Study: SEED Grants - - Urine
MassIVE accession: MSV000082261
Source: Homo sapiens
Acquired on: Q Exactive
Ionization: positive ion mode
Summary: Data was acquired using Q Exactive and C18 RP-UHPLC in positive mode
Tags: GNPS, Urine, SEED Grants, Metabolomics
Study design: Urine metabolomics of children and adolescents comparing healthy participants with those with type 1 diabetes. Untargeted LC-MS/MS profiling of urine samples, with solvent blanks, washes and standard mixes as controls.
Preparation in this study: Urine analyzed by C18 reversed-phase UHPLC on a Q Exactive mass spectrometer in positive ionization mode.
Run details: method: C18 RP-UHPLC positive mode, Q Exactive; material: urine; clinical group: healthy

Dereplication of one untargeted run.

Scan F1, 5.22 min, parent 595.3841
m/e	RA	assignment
81.0700	13	C6H9+
95.0856	14	C7H11+
109.1012	30	C8H13+
121.1014	25	C9H13+
127.1119	39	C8H15O+
141.0184	42	C6H5O4+
161.1323	13	C12H17+
201.1634	21	C15H21+
365.3188	58	C27H41+
383.3306	100	C27H43O+
ID: Ion formula C33H55O9+; adduct and structure open. Class: Steroids and steroid derivatives. Confidence 0.99.

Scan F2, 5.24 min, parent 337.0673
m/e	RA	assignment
81.0700	11	C6H9+
95.0855	6	C7H11+
124.1119	22
136.0523	63	C8H8O2+•
138.0495	12	C8H10S+•
165.0910	16	C10H13O2+ (loss of C5H4N2OS2)
250.0350	17	C12H12NOS2+ (loss of C3H5NO2)
291.0612	41	C14H15N2OS2+ (loss of CH2O2)
319.1905	6
337.0668	100	C15H17N2O3S2+ precursor
ID: Formula only (level 4): C15H16N2O3S2, [M+H]+.

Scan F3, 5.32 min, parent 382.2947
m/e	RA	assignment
60.0812	30	C3H10N+
69.0701	43	C5H9+
81.0700	11	C6H9+
85.0284	100	C4H5O2+
95.0854	7	C7H11+
109.1012	22	C8H13+
114.0661	11
123.1168	22	C9H15+
153.1273	7	C10H17O+
382.2943	87	C22H40NO4+ precursor
ID: Ion formula C22H40NO4+; adduct and structure open. Confidence 1.00.

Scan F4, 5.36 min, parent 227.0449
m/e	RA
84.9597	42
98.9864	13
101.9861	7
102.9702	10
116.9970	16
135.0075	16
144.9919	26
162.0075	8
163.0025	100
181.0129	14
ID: Unknown.

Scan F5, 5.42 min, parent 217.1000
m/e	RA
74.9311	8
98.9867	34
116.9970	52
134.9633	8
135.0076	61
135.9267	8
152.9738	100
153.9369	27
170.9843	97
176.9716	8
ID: Not annotated.

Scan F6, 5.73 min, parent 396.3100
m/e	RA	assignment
60.0812	19	C3H10N+
81.0699	6	C6H9+
85.0285	100	C4H5O2+
396.3097	61	C23H42NO4+ precursor
ID: Ion formula C23H42NO4+; adduct and structure open. Class: Fatty Acyls. Confidence 1.00.

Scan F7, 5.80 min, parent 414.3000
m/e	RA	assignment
76.0395	100	C2H6NO2+
119.0857	48	C9H11+
135.1169	27	C10H15+
158.0813	26	C7H12NO3+
159.1165	23	C12H15+
161.1326	30	C12H17+
201.1637	22	C15H21+
321.2584	31	C24H33+ (loss of C2H7NO3)
339.2681	29	C24H35O+ (loss of C2H5NO2)
414.3008	29	C26H40NO3+ precursor
ID: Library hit: Glycoursodeoxycholic acid; C26H43NO5; [M+H-2H2O]+; CC(CCC(=O)NCC(=O)O)C1CCC2C3C(O)CC4CC(O)CCC4(C)C3CCC12C.

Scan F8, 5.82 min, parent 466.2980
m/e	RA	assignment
81.0700	9	C6H9+
95.0854	8	C7H11+
126.0219	100	C2H8NO3S+
135.1167	13	C10H15+
149.1324	10	C11H17+
163.1483	10	C12H19+
208.0625	8
323.2726	34	C24H35+ (loss of C2H9NO4S)
341.2835	22	C24H37O+ (loss of C2H7NO3S)
466.2977	40	C26H44NO4S+ precursor
ID: Ion formula C26H44NO4S+; adduct and structure open. Class: Steroids and steroid derivatives. Confidence 1.00.

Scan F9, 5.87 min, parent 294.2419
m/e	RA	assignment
71.0858	71	C5H11+
81.0700	40	C6H9+
93.0698	30	C7H9+
95.0854	32	C7H11+ (loss of C11H21NO2)
99.0803	64	C6H11O+ (loss of C12H21NO)
121.1011	29	C9H13+ (loss of C9H19NO2)
135.1167	32	C10H15+ (loss of C8H17NO2)
161.1326	34	C12H17+ (loss of C6H15NO2)
179.1432	100	C12H19O+ (loss of C6H13NO)
196.1691	40	C12H22NO+ (loss of C6H10O)
ID: Ion formula C18H32NO2+; adduct and structure open. Confidence 0.99.

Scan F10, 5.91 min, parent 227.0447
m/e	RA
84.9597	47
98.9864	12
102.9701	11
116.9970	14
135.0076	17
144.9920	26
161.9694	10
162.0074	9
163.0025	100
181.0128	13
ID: Unknown.

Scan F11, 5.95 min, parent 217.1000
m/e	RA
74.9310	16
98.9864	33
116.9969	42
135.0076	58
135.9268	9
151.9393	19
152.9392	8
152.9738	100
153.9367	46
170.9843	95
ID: Unknown.

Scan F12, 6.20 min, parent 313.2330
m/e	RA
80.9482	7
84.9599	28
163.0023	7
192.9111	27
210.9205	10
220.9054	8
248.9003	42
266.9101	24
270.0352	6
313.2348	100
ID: Unassigned.

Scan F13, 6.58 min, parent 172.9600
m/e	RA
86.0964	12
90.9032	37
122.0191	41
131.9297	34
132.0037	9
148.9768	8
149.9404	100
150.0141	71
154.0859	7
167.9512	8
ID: Not annotated.

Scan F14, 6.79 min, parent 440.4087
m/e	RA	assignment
62.0604	12	C2H8NO+
63.8953	5
78.0536	6
102.0914	14	C5H12NO+
126.9510	6
158.0065	7
194.0351	6
283.2624	40	C18H35O2+ (loss of C9H19NO)
340.3210	82	C21H42NO2+ (loss of C6H12O)
440.4099	100	C27H54NO3+ precursor
ID: Likely formula C27H53NO3 ([M+H]+, ion C27H54NO3+). Confidence 0.94.
Possible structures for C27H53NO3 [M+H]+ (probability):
CCCCCCCCCCCCCCCC(=O)OCCN1C(C)(C)CC(O)CC1(C)C (in silico), p=20%
not listed, p=80%

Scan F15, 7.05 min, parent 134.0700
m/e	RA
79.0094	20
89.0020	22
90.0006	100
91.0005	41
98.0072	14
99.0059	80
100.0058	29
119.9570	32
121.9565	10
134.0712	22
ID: Not annotated.

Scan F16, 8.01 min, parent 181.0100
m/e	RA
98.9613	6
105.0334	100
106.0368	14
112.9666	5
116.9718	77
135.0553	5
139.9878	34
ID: Unassigned.

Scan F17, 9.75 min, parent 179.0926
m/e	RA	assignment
68.0497	4	C4H6N+ (loss of C4H5N3O)
95.0603	23	C5H7N2+ (loss of C3H4N2O)
105.0335	100
119.0484	4
137.0821	56	C6H9N4+ (loss of C2H2O)
137.1063	4
138.1022	8
179.0943	5	C8H11N4O+ precursor
ID: Best ion formula, uncertain: C8H11N4O+. Confidence 0.82.

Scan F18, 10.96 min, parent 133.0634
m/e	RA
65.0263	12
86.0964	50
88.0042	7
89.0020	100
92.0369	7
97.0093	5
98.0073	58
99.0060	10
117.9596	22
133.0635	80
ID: Unknown.

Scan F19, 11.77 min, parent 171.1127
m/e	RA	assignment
59.0608	40	C2H7N2+ (loss of C6H8O2)
71.0606	14	C3H7N2+ (loss of C5H8O2)
72.0810	8	C4H10N+ (loss of C4H5NO2)
85.0761	9	C4H9N2+ (loss of C4H6O2)
100.1120	100	C6H14N+ (loss of C2HNO2)
101.0709	17	C4H9N2O+ (loss of C4H6O)
101.1153	8
113.0708	14	C5H9N2O+ (loss of C3H6O)
114.0912	10	C6H12NO+ (loss of C2H3NO)
128.1433	11
ID: Ion formula C8H15N2O2+; adduct and structure open. Confidence 0.94.
